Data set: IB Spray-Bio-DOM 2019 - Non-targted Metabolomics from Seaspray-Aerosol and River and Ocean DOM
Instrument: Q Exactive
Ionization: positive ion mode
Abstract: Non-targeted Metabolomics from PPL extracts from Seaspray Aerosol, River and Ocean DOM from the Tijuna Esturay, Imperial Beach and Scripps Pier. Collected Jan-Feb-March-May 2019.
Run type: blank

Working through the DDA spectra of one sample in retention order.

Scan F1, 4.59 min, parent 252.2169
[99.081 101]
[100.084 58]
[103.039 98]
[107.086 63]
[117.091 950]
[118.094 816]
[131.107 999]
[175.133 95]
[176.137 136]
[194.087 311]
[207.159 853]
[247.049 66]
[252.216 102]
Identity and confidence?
Ion C12H30NO4+, likely [M+NH4]+ of C12H26O4; structure open. Likely class: Organooxygen compounds. Estimated probability 0.92.
Peak assignments: m/z 99.081 C6H11O+ (C6H19NO3 lost); m/z 103.039 C4H7O3+ (C8H23NO lost); m/z 107.086 C8H11+ (C4H19NO4 lost); m/z 117.091 C6H13O2+ (C6H17NO2 lost); m/z 131.107 C7H15O2+ (C5H15NO2 lost); m/z 175.133 C9H19O3+ (C3H11NO lost); m/z 207.159 C10H23O4+ (C2H7N lost); m/z 252.216 C12H30NO4+ (precursor)

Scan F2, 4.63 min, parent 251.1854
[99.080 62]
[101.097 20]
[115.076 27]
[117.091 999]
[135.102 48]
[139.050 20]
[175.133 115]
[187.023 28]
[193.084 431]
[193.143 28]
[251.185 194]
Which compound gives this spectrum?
Ion C12H27O5+, likely [M+H]+ of C12H26O5; structure open. Estimated probability 0.99.
Peak assignments: m/z 99.080 C6H11O+ (C6H16O4 lost); m/z 117.091 C6H13O2+ (C6H14O3 lost); m/z 135.102 C6H15O3+ (C6H12O2 lost); m/z 175.133 C9H19O3+ (C3H8O2 lost); m/z 251.185 C12H27O5+ (precursor)
Candidates for C12H26O5 [M+H]+, with the chance of each: Tetrapropylene glycol, CC(O)COC(C)COC(C)COC(C)CO 0.45; CC(O)COC(C)COCC(C)OCC(C)O 0.08; CC(O)COCC(C)OC(C)COCC(C)O 0.07; 1-[2-[2-(2-hydroxypropoxy)propoxy]propoxy]propan-2-ol, CC(O)COCC(C)OCC(C)OCC(C)O 0.05; CC(CO)OC(C)COCC(C)OC(C)CO (in silico) 0.03; other 0.32

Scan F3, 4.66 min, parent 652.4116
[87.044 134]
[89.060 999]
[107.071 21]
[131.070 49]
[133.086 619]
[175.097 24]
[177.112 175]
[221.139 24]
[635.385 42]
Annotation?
Level 3: C28H58O15 | [M+NH4]+ | HO-PEG14-OH or isomer | OCCOCCOCCOCCOCCOCCOCCOCCOCCOCCOCCOCCOCCOCCO.
Peak assignments: m/z 87.044 C4H7O2+; m/z 89.060 C4H9O2+; m/z 131.070 C6H11O3+; m/z 133.086 C6H13O3+; m/z 175.097 C8H15O4+; m/z 177.112 C8H17O4+; m/z 221.139 C10H21O5+; m/z 635.385 C28H59O15+ (NH3 lost)

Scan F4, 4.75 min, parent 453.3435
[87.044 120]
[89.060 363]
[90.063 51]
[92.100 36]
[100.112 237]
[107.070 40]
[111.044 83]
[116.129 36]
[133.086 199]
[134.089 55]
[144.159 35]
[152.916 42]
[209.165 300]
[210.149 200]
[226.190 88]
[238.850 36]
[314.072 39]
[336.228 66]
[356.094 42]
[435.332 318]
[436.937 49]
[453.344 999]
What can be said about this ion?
Ion formula C24H45N4O4+; adduct and structure open. Likely class: Lactams. Estimated probability 1.00.
Peak assignments: m/z 87.044 C4H7O2+; m/z 100.112 C6H14N+; m/z 107.070 C4H11O3+; m/z 111.044 C6H7O2+; m/z 209.165 C12H21N2O+; m/z 210.149 C12H20NO2+; m/z 336.228 C18H30N3O3+ (C6H15NO lost); m/z 435.332 C24H43N4O3+ (H2O lost); m/z 453.344 C24H45N4O4+ (precursor)

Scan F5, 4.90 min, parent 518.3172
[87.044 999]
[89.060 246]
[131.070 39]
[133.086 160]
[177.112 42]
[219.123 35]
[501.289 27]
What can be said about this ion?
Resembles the [M+NH4]+ spectrum of undecaethylene glycol (OCCOCCOCCOCCOCCOCCOCCOCCOCCOCCOCCO, m/z 520.3328); the precursor differs by -H2. So [M+NH4]+ of C22H44O12. The formula is firmer than the structure.
Peak assignments: m/z 87.044 C4H7O2+; m/z 89.060 C4H9O2+; m/z 131.070 C6H11O3+; m/z 133.086 C6H13O3+; m/z 177.112 C8H17O4+; m/z 219.123 C10H19O5+

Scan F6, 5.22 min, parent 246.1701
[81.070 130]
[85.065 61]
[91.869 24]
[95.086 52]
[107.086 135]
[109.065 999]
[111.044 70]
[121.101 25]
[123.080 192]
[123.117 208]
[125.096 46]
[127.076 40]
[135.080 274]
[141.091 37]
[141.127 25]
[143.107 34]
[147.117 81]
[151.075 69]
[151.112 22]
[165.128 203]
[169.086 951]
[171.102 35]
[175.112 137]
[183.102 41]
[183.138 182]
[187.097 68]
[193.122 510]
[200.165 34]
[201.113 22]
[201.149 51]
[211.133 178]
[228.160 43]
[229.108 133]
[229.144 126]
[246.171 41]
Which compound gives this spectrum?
Ion formula C12H24NO4+; adduct and structure open. Estimated probability 1.00.
Peak assignments: m/z 81.070 C6H9+ (C6H15NO4 lost); m/z 85.065 C5H9O+ (C7H15NO3 lost); m/z 95.086 C7H11+ (C5H13NO4 lost); m/z 107.086 C8H11+ (C4H13NO4 lost); m/z 109.065 C7H9O+ (C5H15NO3 lost); m/z 111.044 C6H7O2+ (C6H17NO2 lost); m/z 123.080 C8H11O+ (C4H13NO3 lost); m/z 123.117 C9H15+ (C3H9NO4 lost); m/z 125.096 C8H13O+ (C4H11NO3 lost); m/z 127.076 C7H11O2+ (C5H13NO2 lost); m/z 135.080 C9H11O+ (C3H13NO3 lost); m/z 147.117 C11H15+ (CH9NO4 lost); m/z 151.075 C9H11O2+ (C3H13NO2 lost); m/z 165.128 C11H17O+ (CH7NO3 lost); m/z 169.086 C9H13O3+ (C3H11NO lost); m/z 175.112 C12H15O+ (H9NO3 lost); m/z 183.102 C10H15O3+ (C2H9NO lost); m/z 183.138 C11H19O2+ (CH5NO2 lost); m/z 187.097 C9H15O4+ (C3H9N lost); m/z 193.122 C12H17O2+ (2 H2O + NH3 lost); m/z 201.149 C11H21O3+ (CH3NO lost); m/z 211.133 C12H19O3+ (H2O + NH3 lost); m/z 228.160 C12H22NO3+ (H2O lost); m/z 229.144 C12H21O4+ (NH3 lost); m/z 246.171 C12H24NO4+ (precursor)

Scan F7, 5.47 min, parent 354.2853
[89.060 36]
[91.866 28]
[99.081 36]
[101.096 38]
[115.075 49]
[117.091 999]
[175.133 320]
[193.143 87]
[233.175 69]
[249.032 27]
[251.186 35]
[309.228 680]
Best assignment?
Ion C17H40NO6+, likely [M+NH4]+ of C17H36O6; structure open. Estimated probability 0.98.
Peak assignments: m/z 115.075 C6H11O2+; m/z 117.091 C6H13O2+; m/z 175.133 C9H19O3+ (C8H21NO3 lost); m/z 193.143 C9H21O4+ (C8H19NO2 lost); m/z 309.228 C15H33O6+ (C2H7N lost)
Candidates for C17H36O6 [M+NH4]+, with the chance of each: CCOCC(C)OCC(C)OCC(C)OCC(C)OCC(C)O 0.43; CCOC(C)COC(C)COC(C)COC(C)COC(C)CO 0.11; CCOCCCOCCCOCCCOCCCOCCCO (in silico) 0.03; other 0.43

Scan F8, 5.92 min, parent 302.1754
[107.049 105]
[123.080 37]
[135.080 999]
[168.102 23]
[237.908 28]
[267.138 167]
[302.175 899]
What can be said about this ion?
Ion formula C18H24NO3+; adduct and structure open. Estimated probability 1.00.
Peak assignments: m/z 107.049 C7H7O+ (C11H17NO2 lost); m/z 135.080 C9H11O+ (C9H13NO2 lost); m/z 267.138 C18H19O2+ (H2O + NH3 lost); m/z 302.175 C18H24NO3+ (precursor)

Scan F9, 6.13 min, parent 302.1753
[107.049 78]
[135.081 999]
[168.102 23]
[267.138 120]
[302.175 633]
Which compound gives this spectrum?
Ion formula C18H24NO3+; adduct and structure open. Estimated probability 1.00.
Peak assignments: m/z 107.049 C7H7O+ (C11H17NO2 lost); m/z 135.081 C9H11O+ (C9H13NO2 lost); m/z 267.138 C18H19O2+ (H2O + NH3 lost); m/z 302.175 C18H24NO3+ (precursor)

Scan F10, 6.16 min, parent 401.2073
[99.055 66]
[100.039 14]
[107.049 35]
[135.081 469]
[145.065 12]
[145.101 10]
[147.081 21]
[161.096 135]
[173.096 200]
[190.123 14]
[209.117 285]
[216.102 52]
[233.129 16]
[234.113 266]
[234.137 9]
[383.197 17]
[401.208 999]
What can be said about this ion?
Ion formula C22H29N2O5+; adduct and structure open. Likely class: Benzene and substituted derivatives. Estimated probability 0.98.
Peak assignments: m/z 99.055 C4H7N2O+; m/z 107.049 C7H7O+; m/z 135.081 C9H11O+; m/z 147.081 C10H11O+; m/z 161.096 C11H13O+; m/z 173.096 C12H13O+; m/z 209.117 C12H17O3+ (C10H12N2O2 lost); m/z 216.102 C13H14NO2+ (C9H15NO3 lost); m/z 234.113 C13H16NO3+ (C9H13NO2 lost); m/z 401.208 C22H29N2O5+ (precursor)

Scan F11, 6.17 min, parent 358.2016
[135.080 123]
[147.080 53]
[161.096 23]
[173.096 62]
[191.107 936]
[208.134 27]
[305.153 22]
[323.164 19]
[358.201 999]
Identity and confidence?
Ion formula C21H28NO4+; adduct and structure open. Likely class: Benzene and substituted derivatives. Estimated probability 1.00.
Peak assignments: m/z 135.080 C9H11O+; m/z 147.080 C10H11O+; m/z 173.096 C12H13O+ (C9H15NO3 lost); m/z 191.107 C12H15O2+ (C9H13NO2 lost); m/z 358.201 C21H28NO4+ (precursor)

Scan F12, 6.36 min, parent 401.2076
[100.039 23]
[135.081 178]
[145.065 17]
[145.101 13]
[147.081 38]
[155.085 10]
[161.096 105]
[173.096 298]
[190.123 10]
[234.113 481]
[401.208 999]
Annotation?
Ion C22H29N2O5+, likely [M+H]+ of C22H28N2O5; structure open. Estimated probability 0.88.
Peak assignments: m/z 100.039 C4H6NO2+; m/z 135.081 C9H11O+; m/z 147.081 C10H11O+; m/z 161.096 C11H13O+; m/z 173.096 C12H13O+; m/z 234.113 C13H16NO3+ (C9H13NO2 lost); m/z 401.208 C22H29N2O5+ (precursor)
Candidates for C22H28N2O5 [M+H]+, with the chance of each: CC(Cc1ccc(OCC2CNC(=O)O2)cc1)NCC(O)COc1ccccc1 (in silico) 0.20; other 0.80

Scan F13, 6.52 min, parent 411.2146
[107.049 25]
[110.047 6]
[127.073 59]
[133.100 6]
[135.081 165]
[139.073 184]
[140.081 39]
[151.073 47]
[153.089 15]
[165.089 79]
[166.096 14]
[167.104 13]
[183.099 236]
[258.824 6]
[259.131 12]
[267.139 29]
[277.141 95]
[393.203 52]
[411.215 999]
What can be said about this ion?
Ion C21H27N6O3+, likely [M+H]+ of C21H26N6O3; structure open. Likely class: Benzene and substituted derivatives. Estimated probability 0.92.
Peak assignments: m/z 107.049 C7H7O+; m/z 135.081 C9H11O+; m/z 165.089 C6H9N6+; m/z 167.104 C6H11N6+; m/z 183.099 C6H11N6O+; m/z 259.131 C12H15N6O+ (C9H12O2 lost); m/z 277.141 C12H17N6O2+ (C9H10O lost); m/z 393.203 C21H25N6O2+ (H2O lost); m/z 411.215 C21H27N6O3+ (precursor)
Candidates for C21H26N6O3 [M+H]+, with the chance of each: CC(C)(c1ccc(O)cc1)c1ccc(OCC(O)CNc2nc(N)nc(N)n2)cc1 (in silico) 0.21; other 0.79

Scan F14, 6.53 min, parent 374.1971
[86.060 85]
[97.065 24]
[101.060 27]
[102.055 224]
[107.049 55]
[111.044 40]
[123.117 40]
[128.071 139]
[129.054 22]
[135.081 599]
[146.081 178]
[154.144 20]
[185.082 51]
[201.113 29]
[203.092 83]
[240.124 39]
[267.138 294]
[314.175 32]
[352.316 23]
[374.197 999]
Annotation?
Ion C21H28NO5+, likely [M+H]+ of C21H27NO5; structure open. Estimated probability 0.96.
Peak assignments: m/z 86.060 C4H8NO+; m/z 101.060 C5H9O2+; m/z 102.055 C4H8NO2+; m/z 107.049 C7H7O+; m/z 111.044 C6H7O2+; m/z 123.117 C9H15+; m/z 128.071 C6H10NO2+; m/z 135.081 C9H11O+; m/z 146.081 C6H12NO3+; m/z 185.082 C9H13O4+ (C12H15NO lost); m/z 201.113 C10H17O4+ (C11H11NO lost); m/z 203.092 C9H15O5+ (C12H13N lost); m/z 240.124 C12H18NO4+ (C9H10O lost); m/z 267.138 C18H19O2+ (C3H9NO3 lost); m/z 314.175 C19H24NO3+ (C2H4O2 lost); m/z 374.197 C21H28NO5+ (precursor)

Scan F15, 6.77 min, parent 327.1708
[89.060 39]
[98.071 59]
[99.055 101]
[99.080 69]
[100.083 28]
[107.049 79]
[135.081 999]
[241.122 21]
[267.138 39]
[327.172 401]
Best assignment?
Ion C19H23N2O3+, likely [M+H]+ of C19H22N2O3; structure open. Estimated probability 0.93.
Peak assignments: m/z 99.055 C4H7N2O+; m/z 99.080 C6H11O+; m/z 107.049 C7H7O+; m/z 135.081 C9H11O+ (C10H12N2O2 lost); m/z 327.172 C19H23N2O3+ (precursor)
Candidates for C19H22N2O3 [M+H]+, with the chance of each: CC(C)(c1ccc(O)cc1)c1ccc(OCC2CN=C(N)O2)cc1 (in silico) 0.20; other 0.80

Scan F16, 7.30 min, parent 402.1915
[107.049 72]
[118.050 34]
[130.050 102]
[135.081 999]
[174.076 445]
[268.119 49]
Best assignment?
Ion formula C22H28NO6+; adduct and structure open. Estimated probability 0.99.
Peak assignments: m/z 107.049 C7H7O+; m/z 130.050 C5H8NO3+; m/z 135.081 C9H11O+; m/z 174.076 C7H12NO4+; m/z 268.119 C13H18NO5+ (C9H10O lost)

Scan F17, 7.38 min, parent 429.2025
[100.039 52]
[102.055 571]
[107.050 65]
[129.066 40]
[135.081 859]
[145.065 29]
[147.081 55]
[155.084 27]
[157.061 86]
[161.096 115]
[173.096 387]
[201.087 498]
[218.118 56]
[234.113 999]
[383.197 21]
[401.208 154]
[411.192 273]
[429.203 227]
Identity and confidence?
Tentative composition C23H29N2O6+. Estimated probability 0.87.
Peak assignments: m/z 100.039 C4H6NO2+; m/z 102.055 C4H8NO2+; m/z 107.050 C7H7O+; m/z 135.081 C9H11O+; m/z 147.081 C10H11O+; m/z 157.061 C6H9N2O3+; m/z 161.096 C11H13O+; m/z 173.096 C12H13O+; m/z 201.087 C8H13N2O4+; m/z 218.118 C13H16NO2+; m/z 234.113 C13H16NO3+ (C10H13NO3 lost); m/z 401.208 C22H29N2O5+ (CO lost); m/z 411.192 C23H27N2O5+ (H2O lost); m/z 429.203 C23H29N2O6+ (precursor)

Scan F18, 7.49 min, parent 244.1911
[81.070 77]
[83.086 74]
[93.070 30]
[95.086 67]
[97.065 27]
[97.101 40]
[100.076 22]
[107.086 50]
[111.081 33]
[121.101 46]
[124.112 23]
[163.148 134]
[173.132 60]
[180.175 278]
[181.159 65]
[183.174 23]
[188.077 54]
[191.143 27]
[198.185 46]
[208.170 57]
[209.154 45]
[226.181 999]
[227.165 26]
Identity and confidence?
Ion C13H26NO3+, likely [M+H]+ of C13H25NO3; structure open. Estimated probability 0.98.
Peak assignments: m/z 81.070 C6H9+ (C7H17NO3 lost); m/z 83.086 C6H11+ (C7H15NO3 lost); m/z 95.086 C7H11+ (C6H15NO3 lost); m/z 97.101 C7H13+ (C6H13NO3 lost); m/z 107.086 C8H11+ (C5H15NO3 lost); m/z 121.101 C9H13+ (C4H13NO3 lost); m/z 163.148 C12H19+ (CH7NO3 lost); m/z 173.132 C13H17+ (H9NO3 lost); m/z 180.175 C12H22N+ (CH2O2 + H2O lost); m/z 181.159 C12H21O+ (CH5NO2 lost); m/z 198.185 C12H24NO+ (CH2O2 lost); m/z 208.170 C13H22NO+ (2 H2O lost); m/z 209.154 C13H21O2+ (H2O + NH3 lost); m/z 226.181 C13H24NO2+ (H2O lost)
Candidates for C13H25NO3 [M+H]+, with the chance of each: 13-amino-13-oxotridecanoic acid, NC(=O)CCCCCCCCCCCC(=O)O (in silico) 0.21; other 0.79
